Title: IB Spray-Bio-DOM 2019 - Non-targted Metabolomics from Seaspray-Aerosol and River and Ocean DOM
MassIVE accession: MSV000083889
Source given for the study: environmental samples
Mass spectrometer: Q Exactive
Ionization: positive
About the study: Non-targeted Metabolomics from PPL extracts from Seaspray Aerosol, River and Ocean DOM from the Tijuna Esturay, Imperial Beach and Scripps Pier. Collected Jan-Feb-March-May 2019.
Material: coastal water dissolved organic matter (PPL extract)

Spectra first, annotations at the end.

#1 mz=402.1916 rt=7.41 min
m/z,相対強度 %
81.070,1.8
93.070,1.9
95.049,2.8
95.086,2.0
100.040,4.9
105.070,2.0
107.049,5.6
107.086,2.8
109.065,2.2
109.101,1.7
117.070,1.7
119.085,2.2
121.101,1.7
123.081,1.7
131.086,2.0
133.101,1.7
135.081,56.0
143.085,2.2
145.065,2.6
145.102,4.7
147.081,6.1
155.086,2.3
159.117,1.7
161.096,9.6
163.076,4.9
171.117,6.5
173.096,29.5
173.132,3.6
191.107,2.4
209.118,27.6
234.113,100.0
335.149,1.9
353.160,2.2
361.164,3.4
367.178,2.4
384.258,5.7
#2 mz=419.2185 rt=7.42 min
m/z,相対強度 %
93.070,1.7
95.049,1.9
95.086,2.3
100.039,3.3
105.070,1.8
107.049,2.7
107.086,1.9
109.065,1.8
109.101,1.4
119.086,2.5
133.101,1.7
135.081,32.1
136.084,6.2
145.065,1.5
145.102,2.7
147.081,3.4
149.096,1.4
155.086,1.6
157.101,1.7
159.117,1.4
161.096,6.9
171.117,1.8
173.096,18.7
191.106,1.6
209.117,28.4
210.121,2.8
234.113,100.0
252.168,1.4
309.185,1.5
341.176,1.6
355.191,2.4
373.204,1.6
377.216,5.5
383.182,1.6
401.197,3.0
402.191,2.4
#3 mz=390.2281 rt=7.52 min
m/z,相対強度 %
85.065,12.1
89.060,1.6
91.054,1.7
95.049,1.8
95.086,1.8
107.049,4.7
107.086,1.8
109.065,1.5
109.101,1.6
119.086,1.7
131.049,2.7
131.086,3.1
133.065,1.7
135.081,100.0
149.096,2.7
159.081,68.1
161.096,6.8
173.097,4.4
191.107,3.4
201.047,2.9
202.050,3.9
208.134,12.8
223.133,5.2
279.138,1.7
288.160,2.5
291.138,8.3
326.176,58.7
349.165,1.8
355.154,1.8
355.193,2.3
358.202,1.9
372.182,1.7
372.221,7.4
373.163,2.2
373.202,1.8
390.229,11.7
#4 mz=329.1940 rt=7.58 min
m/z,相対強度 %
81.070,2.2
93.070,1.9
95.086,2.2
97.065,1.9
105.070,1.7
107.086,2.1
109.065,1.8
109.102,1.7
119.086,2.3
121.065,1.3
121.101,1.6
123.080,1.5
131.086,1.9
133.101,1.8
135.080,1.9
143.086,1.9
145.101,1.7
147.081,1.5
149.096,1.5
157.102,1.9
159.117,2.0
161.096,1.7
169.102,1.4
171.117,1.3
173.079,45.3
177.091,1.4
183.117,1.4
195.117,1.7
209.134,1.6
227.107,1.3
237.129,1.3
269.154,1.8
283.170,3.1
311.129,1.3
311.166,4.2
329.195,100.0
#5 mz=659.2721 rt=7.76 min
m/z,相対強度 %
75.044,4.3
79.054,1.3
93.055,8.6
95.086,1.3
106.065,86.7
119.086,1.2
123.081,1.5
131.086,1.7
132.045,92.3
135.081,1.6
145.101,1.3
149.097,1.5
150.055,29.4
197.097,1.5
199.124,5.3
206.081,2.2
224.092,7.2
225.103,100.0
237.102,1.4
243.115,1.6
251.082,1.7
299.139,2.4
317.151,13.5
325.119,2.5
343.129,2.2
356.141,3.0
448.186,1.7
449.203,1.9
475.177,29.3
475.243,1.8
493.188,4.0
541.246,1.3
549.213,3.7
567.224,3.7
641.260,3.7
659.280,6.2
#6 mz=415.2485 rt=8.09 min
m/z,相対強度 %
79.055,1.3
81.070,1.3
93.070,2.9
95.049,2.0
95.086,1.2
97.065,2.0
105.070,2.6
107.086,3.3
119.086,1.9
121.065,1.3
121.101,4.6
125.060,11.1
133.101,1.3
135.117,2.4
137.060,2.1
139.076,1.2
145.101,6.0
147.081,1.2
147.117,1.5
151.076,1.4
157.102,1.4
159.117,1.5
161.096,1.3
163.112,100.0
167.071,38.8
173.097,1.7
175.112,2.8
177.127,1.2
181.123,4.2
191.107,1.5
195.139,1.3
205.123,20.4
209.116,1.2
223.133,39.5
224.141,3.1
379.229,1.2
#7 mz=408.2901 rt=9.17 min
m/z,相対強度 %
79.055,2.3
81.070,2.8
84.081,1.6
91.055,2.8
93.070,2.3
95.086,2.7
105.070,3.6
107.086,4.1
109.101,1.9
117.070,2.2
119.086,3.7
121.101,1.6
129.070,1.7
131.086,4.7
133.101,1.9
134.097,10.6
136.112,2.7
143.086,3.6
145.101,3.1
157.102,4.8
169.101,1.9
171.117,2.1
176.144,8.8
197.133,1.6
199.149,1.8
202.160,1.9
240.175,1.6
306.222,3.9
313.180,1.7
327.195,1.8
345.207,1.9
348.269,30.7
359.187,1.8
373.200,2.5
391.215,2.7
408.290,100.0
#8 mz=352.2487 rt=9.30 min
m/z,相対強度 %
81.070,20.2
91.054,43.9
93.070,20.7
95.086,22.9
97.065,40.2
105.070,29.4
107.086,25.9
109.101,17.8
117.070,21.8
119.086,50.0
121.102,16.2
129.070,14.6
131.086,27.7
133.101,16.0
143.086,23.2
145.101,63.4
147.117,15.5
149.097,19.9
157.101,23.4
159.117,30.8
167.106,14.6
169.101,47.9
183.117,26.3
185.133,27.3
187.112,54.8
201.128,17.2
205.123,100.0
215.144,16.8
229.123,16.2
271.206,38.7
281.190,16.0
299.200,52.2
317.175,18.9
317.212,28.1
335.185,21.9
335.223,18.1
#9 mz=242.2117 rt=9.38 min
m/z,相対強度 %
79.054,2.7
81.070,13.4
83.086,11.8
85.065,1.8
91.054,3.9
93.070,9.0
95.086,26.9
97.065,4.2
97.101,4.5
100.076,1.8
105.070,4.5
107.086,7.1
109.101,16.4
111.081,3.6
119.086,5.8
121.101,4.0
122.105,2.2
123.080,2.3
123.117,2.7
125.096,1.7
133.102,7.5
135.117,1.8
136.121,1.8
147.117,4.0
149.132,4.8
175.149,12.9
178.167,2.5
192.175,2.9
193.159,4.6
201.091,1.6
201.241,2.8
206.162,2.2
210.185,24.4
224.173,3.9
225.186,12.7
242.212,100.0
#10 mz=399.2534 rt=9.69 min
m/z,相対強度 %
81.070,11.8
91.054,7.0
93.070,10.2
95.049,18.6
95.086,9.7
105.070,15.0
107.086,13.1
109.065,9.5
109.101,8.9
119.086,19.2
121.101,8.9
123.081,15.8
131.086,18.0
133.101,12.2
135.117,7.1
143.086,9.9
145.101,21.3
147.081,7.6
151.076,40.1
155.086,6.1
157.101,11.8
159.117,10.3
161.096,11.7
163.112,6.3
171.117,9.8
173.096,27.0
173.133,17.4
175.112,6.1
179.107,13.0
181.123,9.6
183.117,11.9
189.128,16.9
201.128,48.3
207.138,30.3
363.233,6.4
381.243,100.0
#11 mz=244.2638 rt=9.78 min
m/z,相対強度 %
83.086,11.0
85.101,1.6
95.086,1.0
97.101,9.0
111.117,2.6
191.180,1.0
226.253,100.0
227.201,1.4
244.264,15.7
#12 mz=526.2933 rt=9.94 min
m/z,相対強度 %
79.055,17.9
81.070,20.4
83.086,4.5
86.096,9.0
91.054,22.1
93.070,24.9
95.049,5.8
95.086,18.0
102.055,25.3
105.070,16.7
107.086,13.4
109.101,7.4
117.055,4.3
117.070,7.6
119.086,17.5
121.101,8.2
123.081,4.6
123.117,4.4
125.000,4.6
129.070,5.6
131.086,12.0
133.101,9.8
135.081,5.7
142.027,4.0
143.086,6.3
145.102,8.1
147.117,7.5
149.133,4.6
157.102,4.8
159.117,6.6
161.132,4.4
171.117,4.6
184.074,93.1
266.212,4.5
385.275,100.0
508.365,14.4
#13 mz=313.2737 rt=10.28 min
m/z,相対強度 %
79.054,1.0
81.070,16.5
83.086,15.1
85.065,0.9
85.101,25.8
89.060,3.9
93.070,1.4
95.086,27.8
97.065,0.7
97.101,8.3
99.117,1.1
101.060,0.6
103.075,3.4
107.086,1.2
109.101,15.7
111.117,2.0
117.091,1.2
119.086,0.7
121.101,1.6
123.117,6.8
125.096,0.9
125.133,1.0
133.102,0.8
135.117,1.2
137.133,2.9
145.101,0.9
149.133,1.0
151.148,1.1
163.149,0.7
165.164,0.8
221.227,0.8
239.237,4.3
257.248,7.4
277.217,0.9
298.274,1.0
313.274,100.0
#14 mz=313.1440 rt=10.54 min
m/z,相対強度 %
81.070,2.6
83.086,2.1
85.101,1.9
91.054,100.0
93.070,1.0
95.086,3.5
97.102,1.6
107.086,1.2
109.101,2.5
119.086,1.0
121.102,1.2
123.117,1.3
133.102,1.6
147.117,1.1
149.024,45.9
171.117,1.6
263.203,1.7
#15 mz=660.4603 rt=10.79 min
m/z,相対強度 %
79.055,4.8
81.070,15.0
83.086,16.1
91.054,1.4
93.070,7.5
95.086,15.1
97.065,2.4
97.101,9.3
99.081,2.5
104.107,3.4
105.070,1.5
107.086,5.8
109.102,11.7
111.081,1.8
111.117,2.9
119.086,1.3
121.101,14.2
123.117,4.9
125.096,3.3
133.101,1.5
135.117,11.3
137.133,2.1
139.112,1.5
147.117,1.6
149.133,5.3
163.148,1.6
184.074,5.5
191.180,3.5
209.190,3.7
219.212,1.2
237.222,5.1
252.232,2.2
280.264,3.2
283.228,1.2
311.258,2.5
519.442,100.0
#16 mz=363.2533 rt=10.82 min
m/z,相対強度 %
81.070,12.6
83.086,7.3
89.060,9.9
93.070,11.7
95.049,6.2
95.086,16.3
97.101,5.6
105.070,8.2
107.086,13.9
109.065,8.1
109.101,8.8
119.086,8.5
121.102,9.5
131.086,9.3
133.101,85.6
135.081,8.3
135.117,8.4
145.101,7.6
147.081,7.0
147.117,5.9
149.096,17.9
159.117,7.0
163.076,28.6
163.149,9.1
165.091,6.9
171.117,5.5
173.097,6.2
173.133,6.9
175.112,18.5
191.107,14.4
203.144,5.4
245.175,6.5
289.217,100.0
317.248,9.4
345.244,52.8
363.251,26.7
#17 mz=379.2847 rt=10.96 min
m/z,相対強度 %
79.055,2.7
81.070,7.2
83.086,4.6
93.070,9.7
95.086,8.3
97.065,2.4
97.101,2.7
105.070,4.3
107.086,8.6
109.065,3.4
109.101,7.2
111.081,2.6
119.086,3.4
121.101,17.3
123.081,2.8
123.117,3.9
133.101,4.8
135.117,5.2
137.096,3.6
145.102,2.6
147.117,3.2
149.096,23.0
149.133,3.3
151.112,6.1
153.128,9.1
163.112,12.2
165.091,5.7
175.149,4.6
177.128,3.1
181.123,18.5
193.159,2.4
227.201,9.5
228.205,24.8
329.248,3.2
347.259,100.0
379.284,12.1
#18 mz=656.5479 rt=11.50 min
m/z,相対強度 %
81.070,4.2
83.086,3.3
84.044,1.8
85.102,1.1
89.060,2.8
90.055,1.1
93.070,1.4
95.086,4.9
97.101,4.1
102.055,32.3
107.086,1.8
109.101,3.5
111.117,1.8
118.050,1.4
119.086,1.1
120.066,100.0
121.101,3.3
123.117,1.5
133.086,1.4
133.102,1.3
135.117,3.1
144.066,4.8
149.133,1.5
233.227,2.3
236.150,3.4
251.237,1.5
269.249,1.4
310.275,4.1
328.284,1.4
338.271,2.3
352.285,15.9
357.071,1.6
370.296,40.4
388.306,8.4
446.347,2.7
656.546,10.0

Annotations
1 (402.1916): Ion C22H28NO6+, likely [M+H]+ of C22H27NO6; structure open.
Structure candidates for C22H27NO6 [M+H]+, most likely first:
0.22 CC(C)(c1ccc(OCC(O)CO)cc1)c1ccc(OCC2CNC(=O)O2)cc1 (in silico)
0.78 something else
Annotated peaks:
100.040: C4H6NO2+
107.049: C7H7O+
135.081: C9H11O+
145.102: C11H13+
147.081: C10H11O+
161.096: C11H13O+
163.076: C10H11O2+
171.117: C13H15+
173.096: C12H13O+
209.118: C12H17O3+ (loss of C10H11NO3)
234.113: C13H16NO3+ (loss of C9H12O3)
2 (419.2185): Ion C22H31N2O6+, likely [M+NH4]+ of C22H27NO6; structure open. Likely class: Benzene and substituted derivatives.
Structure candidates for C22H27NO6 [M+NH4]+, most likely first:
0.19 CC(C)(c1ccc(OCC(O)CO)cc1)c1ccc(OCC2CNC(=O)O2)cc1 (in silico)
0.81 something else
Annotated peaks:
135.081: C9H11O+
161.096: C11H13O+
173.096: C12H13O+
209.117: C12H17O3+
234.113: C13H16NO3+ (loss of C9H15NO3)
3 (390.2281): Ion formula C22H32NO5+; adduct and structure open.
Annotated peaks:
85.065: C5H9O+
107.049: C7H7O+
135.081: C9H11O+
159.081: C11H11O+
161.096: C11H13O+
173.097: C12H13O+
208.134: C12H18NO2+ (loss of C10H14O3)
223.133: C13H19O3+ (loss of C9H13NO2)
291.138: C20H19O2+ (loss of C2H13NO3)
326.176: C20H24NO3+ (loss of C2H8O2)
390.229: C22H32NO5+ (precursor)
4 (329.1940): Ion C15H30NaO6+, likely [M+Na]+ of C15H30O6; structure open. This ion alone may not settle the call.
Annotated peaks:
81.070: C6H9+
93.070: C7H9+
95.086: C7H11+
97.065: C6H9O+
107.086: C8H11+
119.086: C9H11+
131.086: C10H11+ (loss of C5H19NaO6)
135.080: C9H11O+ (loss of C6H19NaO5)
143.086: C11H11+ (loss of C4H19NaO6)
157.102: C12H13+ (loss of C3H17NaO6)
159.117: C12H15+ (loss of C3H15NaO6)
173.079: C6H14NaO4+ (loss of C9H16O2)
329.195: C15H30NaO6+ (precursor)
5 (659.2721): Ion C35H39N4O9+, likely [M+H]+ of C35H38N4O9; structure open.
Structure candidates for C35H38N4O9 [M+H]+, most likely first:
0.20 O=C(Nc1ccc(Cc2ccc(NC(=O)OCC(O)CO)cc2)cc1)Nc1ccc(Cc2ccc(NC(=O)OCC(O)CO)cc2)cc1 (in silico)
0.80 something else
Annotated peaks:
75.044: C3H7O2+
93.055: C3H9O3+
106.065: C7H8N+
132.045: C8H6NO+
150.055: C8H8NO2+
199.124: C13H15N2+
224.092: C11H14NO4+
225.103: C14H13N2O+
317.151: C17H21N2O4+
475.177: C28H27O7+ (loss of C7H12N4O2)
659.280: C35H39N4O9+ (precursor)
6 (415.2485): Ion formula C25H35O5+; adduct and structure open.
Annotated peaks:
121.101: C9H13+
125.060: C7H9O2+
145.101: C11H13+
163.112: C11H15O+
167.071: C9H11O3+
181.123: C11H17O2+
205.123: C13H17O2+
223.133: C13H19O3+ (loss of C12H16O2)
7 (408.2901): Ion C27H38NO2+, likely [M+H]+ of C27H37NO2; structure open.
Annotated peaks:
79.055: C6H7+
81.070: C6H9+
84.081: C5H10N+
91.055: C7H7+
93.070: C7H9+
95.086: C7H11+
105.070: C8H9+
107.086: C8H11+
109.101: C8H13+
117.070: C9H9+
119.086: C9H11+
121.101: C9H13+
129.070: C10H9+
131.086: C10H11+
133.101: C10H13+
134.097: C9H12N+
136.112: C9H14N+
143.086: C11H11+
145.101: C11H13+
157.102: C12H13+
169.101: C13H13+
171.117: C13H15+
176.144: C12H18N+
197.133: C15H17+
199.149: C15H19+
202.160: C14H20N+
240.175: C17H22N+ (loss of C10H16O2)
306.222: C22H28N+ (loss of C5H10O2)
348.269: C25H34N+ (loss of C2H4O2)
408.290: C27H38NO2+ (precursor)
8 (352.2487): Ion C20H34NO4+, likely [M+NH4]+ of C20H30O4; structure open.
Annotated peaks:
81.070: C6H9+
91.054: C7H7+
93.070: C7H9+
95.086: C7H11+
97.065: C6H9O+
105.070: C8H9+
107.086: C8H11+
109.101: C8H13+
117.070: C9H9+
119.086: C9H11+
121.102: C9H13+
129.070: C10H9+
131.086: C10H11+
133.101: C10H13+
143.086: C11H11+
145.101: C11H13+
147.117: C11H15+
149.097: C10H13O+
157.101: C12H13+ (loss of C8H21NO4)
159.117: C12H15+ (loss of C8H19NO4)
167.106: C10H15O2+ (loss of C10H19NO2)
169.101: C13H13+ (loss of C7H21NO4)
183.117: C14H15+ (loss of C6H19NO4)
185.133: C14H17+ (loss of C6H17NO4)
187.112: C13H15O+ (loss of C7H19NO3)
205.123: C13H17O2+ (loss of C7H17NO2)
271.206: C19H27O+ (loss of CH7NO3)
281.190: C20H25O+ (loss of H9NO3)
299.200: C20H27O2+ (loss of 2 H2O + NH3)
317.212: C20H29O3+ (loss of H2O + NH3)
335.223: C20H31O4+ (loss of NH3)
9 (242.2117): Ion formula C14H28NO2+; adduct and structure open.
Annotated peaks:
79.054: C6H7+ (loss of C8H21NO2)
81.070: C6H9+ (loss of C8H19NO2)
83.086: C6H11+ (loss of C8H17NO2)
85.065: C5H9O+ (loss of C9H19NO)
91.054: C7H7+ (loss of C7H21NO2)
93.070: C7H9+ (loss of C7H19NO2)
95.086: C7H11+ (loss of C7H17NO2)
97.065: C6H9O+ (loss of C8H19NO)
97.101: C7H13+ (loss of C7H15NO2)
100.076: C5H10NO+ (loss of C9H18O)
105.070: C8H9+ (loss of C6H19NO2)
107.086: C8H11+ (loss of C6H17NO2)
109.101: C8H13+ (loss of C6H15NO2)
111.081: C7H11O+ (loss of C7H17NO)
119.086: C9H11+ (loss of C5H17NO2)
121.101: C9H13+ (loss of C5H15NO2)
123.080: C8H11O+ (loss of C6H17NO)
123.117: C9H15+ (loss of C5H13NO2)
125.096: C8H13O+ (loss of C6H15NO)
133.102: C10H13+ (loss of C4H15NO2)
147.117: C11H15+ (loss of C3H13NO2)
149.132: C11H17+ (loss of C3H11NO2)
175.149: C13H19+ (loss of CH9NO2)
192.175: C13H22N+ (loss of CH6O2)
193.159: C13H21O+ (loss of CH7NO)
210.185: C13H24NO+ (loss of CH4O)
225.186: C14H25O2+ (loss of NH3)
242.212: C14H28NO2+ (precursor)
10 (399.2534): Ion C25H35O4+, likely [M+H]+ of C25H34O4; structure open.
Annotated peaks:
81.070: C6H9+
91.054: C7H7+
93.070: C7H9+
95.049: C6H7O+
95.086: C7H11+
105.070: C8H9+
107.086: C8H11+
109.065: C7H9O+
109.101: C8H13+
119.086: C9H11+
121.101: C9H13+
123.081: C8H11O+
131.086: C10H11+
133.101: C10H13+
135.117: C10H15+
143.086: C11H11+
145.101: C11H13+
147.081: C10H11O+
151.076: C9H11O2+
155.086: C12H11+
157.101: C12H13+
159.117: C12H15+
161.096: C11H13O+
163.112: C11H15O+
171.117: C13H15+
173.096: C12H13O+
173.133: C13H17+
175.112: C12H15O+
179.107: C11H15O2+
181.123: C11H17O2+
183.117: C14H15+
189.128: C13H17O+
201.128: C14H17O+ (loss of C11H18O3)
207.138: C13H19O2+ (loss of C12H16O2)
363.233: C25H31O2+ (loss of 2 H2O)
381.243: C25H33O3+ (loss of H2O)
11 (244.2638): Ion formula C15H34NO+; adduct and structure open.
Annotated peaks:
83.086: C6H11+ (loss of C9H23NO)
97.101: C7H13+ (loss of C8H21NO)
226.253: C15H32N+ (loss of H2O)
244.264: C15H34NO+ (precursor)
12 (526.2933): Ion formula C27H45NO7P+; adduct and structure open. Likely class: Glycerophospholipids.
Annotated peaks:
79.055: C6H7+
81.070: C6H9+
83.086: C6H11+
86.096: C5H12N+
91.054: C7H7+
93.070: C7H9+
95.049: C6H7O+
95.086: C7H11+
102.055: C4H8NO2+
105.070: C8H9+
107.086: C8H11+
109.101: C8H13+
117.055: C5H9O3+
117.070: C9H9+
119.086: C9H11+
121.101: C9H13+
123.081: C8H11O+
123.117: C9H15+
125.000: C2H6O4P+
129.070: C10H9+
131.086: C10H11+
133.101: C10H13+
135.081: C9H11O+
143.086: C11H11+
145.102: C11H13+
147.117: C11H15+
149.133: C11H17+
157.102: C12H13+
159.117: C12H15+
161.132: C12H17+
171.117: C13H15+
184.074: C5H15NO4P+
266.212: C16H28NO2+
385.275: C25H37O3+ (loss of C2H8NO4P)
13 (313.2737): Ion formula C19H37O3+; adduct and structure open.
Annotated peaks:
81.070: C6H9+
83.086: C6H11+
85.101: C6H13+
93.070: C7H9+
95.086: C7H11+
97.101: C7H13+
99.117: C7H15+
103.075: C5H11O2+
107.086: C8H11+
109.101: C8H13+
111.117: C8H15+
117.091: C6H13O2+ (loss of C13H24O)
121.101: C9H13+ (loss of C10H24O3)
123.117: C9H15+ (loss of C10H22O3)
135.117: C10H15+ (loss of C9H22O3)
137.133: C10H17+ (loss of C9H20O3)
151.148: C11H19+ (loss of C8H18O3)
239.237: C16H31O+ (loss of C3H6O2)
257.248: C16H33O2+ (loss of C3H4O)
313.274: C19H37O3+ (precursor)
14 (313.1440): Benzyl butyl phthalate, CCCCOC(=O)c1ccccc1C(=O)OCc1ccccc1 or a close isomer (C19H20O4, [M+H]+). Likely class: Benzene and substituted derivatives.
Structure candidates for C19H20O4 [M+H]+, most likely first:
0.93 Benzyl butyl phthalate, CCCCOC(=O)c1ccccc1C(=O)OCc1ccccc1
0.07 something else
Annotated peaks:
91.054: C7H7+
149.024: C8H5O3+ (loss of C11H16O)
15 (660.4603): Ion formula C35H67NO8P+; adduct and structure open.
Annotated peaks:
79.055: C6H7+
81.070: C6H9+
83.086: C6H11+
93.070: C7H9+
95.086: C7H11+
97.101: C7H13+
107.086: C8H11+
109.102: C8H13+
121.101: C9H13+
123.117: C9H15+
135.117: C10H15+
149.133: C11H17+
184.074: C5H15NO4P+
237.222: C16H29O+
519.442: C33H59O4+ (loss of C2H8NO4P)
16 (363.2533): Ion formula C22H35O4+; adduct and structure open.
Annotated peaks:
81.070: C6H9+
83.086: C6H11+
93.070: C7H9+
95.049: C6H7O+
95.086: C7H11+
97.101: C7H13+
105.070: C8H9+
107.086: C8H11+
109.065: C7H9O+
109.101: C8H13+
119.086: C9H11+
121.102: C9H13+
131.086: C10H11+
133.101: C10H13+
135.081: C9H11O+
135.117: C10H15+
145.101: C11H13+
147.081: C10H11O+
147.117: C11H15+
149.096: C10H13O+
159.117: C12H15+
163.076: C10H11O2+
163.149: C12H19+
165.091: C10H13O2+ (loss of C12H22O2)
171.117: C13H15+ (loss of C9H20O4)
173.097: C12H13O+ (loss of C10H22O3)
173.133: C13H17+ (loss of C9H18O4)
175.112: C12H15O+ (loss of C10H20O3)
191.107: C12H15O2+ (loss of C10H20O2)
203.144: C14H19O+ (loss of C8H16O3)
245.175: C13H25O4+ (loss of C9H10)
289.217: C19H29O2+ (loss of C3H6O2)
317.248: C21H33O2+ (loss of CH2O2)
345.244: C22H33O3+ (loss of H2O)
363.251: C22H35O4+ (precursor)
17 (379.2847): Ion formula C23H39O4+; adduct and structure open.
Annotated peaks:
81.070: C6H9+
83.086: C6H11+
93.070: C7H9+
95.086: C7H11+
105.070: C8H9+
107.086: C8H11+
109.101: C8H13+
121.101: C9H13+
133.101: C10H13+
135.117: C10H15+
149.096: C10H13O+
151.112: C10H15O+
153.128: C10H17O+
163.112: C11H15O+
165.091: C10H13O2+
175.149: C13H19+
181.123: C11H17O2+ (loss of C12H22O2)
227.201: C14H27O2+ (loss of C9H12O2)
347.259: C22H35O3+ (loss of CH4O)
379.284: C23H39O4+ (precursor)
18 (656.5479): Ion C38H74NO7+, likely [M+H]+ of C38H73NO7; structure open.
Structure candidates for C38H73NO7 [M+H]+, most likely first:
0.11 COC(=O)C(CO)NC(=O)CC(CCCCCCCCCCCC(C)C)OC(=O)CC(O)CCCCCCCCCCCC(C)C (in silico)
0.89 something else
Annotated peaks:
81.070: C6H9+
95.086: C7H11+
97.101: C7H13+
102.055: C4H8NO2+
120.066: C4H10NO3+
144.066: C6H10NO3+
310.275: C19H36NO2+
352.285: C21H38NO3+
370.296: C21H40NO4+
388.306: C21H42NO5+
656.546: C38H74NO7+ (precursor)
